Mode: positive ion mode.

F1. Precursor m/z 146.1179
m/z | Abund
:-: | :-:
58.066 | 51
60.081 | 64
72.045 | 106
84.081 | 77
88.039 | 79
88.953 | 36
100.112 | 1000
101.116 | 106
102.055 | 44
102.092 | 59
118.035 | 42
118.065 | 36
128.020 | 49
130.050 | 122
Composition C7H16NO2+; not identified further. Likely class: Carboxylic acids and derivatives. Observed at 123 s.
Fragment ions: m/z 102.092 C5H12NO+ loss of C2H4O; m/z 102.055 C4H8NO2+ loss of C3H8; m/z 100.112 C6H14N+ loss of CH2O2; m/z 88.039 C3H6NO2+ loss of C4H10; m/z 84.081 C5H10N+ loss of C2H6O2; m/z 72.045 C3H6NO+ loss of C4H10O; m/z 60.081 C3H10N+ loss of C4H6O2; m/z 58.066 C3H8N+ loss of C4H8O2

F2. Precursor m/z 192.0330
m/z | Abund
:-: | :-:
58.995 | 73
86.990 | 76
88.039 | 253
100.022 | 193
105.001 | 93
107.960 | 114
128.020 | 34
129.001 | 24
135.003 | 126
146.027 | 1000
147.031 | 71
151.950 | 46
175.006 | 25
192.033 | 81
Likely formula C6H9NO4S ([M+H]+, ion C6H10NO4S+). Likely class: Carboxylic acids and derivatives. Observed at 45 s.
Candidates for C6H9NO4S [M+H]+, with the chance of each: 2-methyl-1,3-thiazolidine-2,4-dicarboxylic acid, CC1(C(=O)O)NC(C(=O)O)CS1 49%; 2-(carboxymethyl)-1,3-thiazolidine-4-carboxylic acid, O=C(O)CC1NC(C(=O)O)CS1 10%; 2-methyl-1,3-thiazolidine-2,5-dicarboxylic acid, CC1(C(=O)O)NCC(C(=O)O)S1 5%; thiomorpholine-2,5-dicarboxylic acid, O=C(O)C1CSC(C(=O)O)CN1 5%; something else 31%
Fragment ions: m/z 192.033 C6H10NO4S+ precursor; m/z 146.027 C5H8NO2S+ loss of CH2O2; m/z 105.001 C3H5O2S+ loss of C3H5NO2; m/z 100.022 C4H6NS+ loss of C2H4O4; m/z 88.039 C3H6NO2+ loss of C3H4O2S; m/z 86.990 C3H3OS+ loss of C3H7NO3; m/z 58.995 C2H3S+ loss of C4H7NO4

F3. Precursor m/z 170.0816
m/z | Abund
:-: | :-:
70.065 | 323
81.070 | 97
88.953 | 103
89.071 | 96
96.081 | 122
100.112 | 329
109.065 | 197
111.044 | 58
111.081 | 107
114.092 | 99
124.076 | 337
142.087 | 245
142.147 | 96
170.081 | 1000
Composition C8H12NO3+; not identified further. Observed at 129 s.
Fragment ions: m/z 170.081 C8H12NO3+ precursor; m/z 142.087 C7H12NO2+ loss of CO; m/z 124.076 C7H10NO+ loss of CH2O2; m/z 114.092 C6H12NO+ loss of C2O2; m/z 111.081 C7H11O+ loss of CHNO2; m/z 111.044 C6H7O2+ loss of C2H5NO; m/z 109.065 C7H9O+ loss of CH3NO2; m/z 96.081 C6H10N+ loss of C2H2O3; m/z 81.070 C6H9+ loss of C2H3NO3; m/z 70.065 C4H8N+ loss of C4H4O3

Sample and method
Organism: Rattus norvegicus
Acquired on: Q Exactive
Sex: male
Title: Nicotine Feeding Response Metabolomics
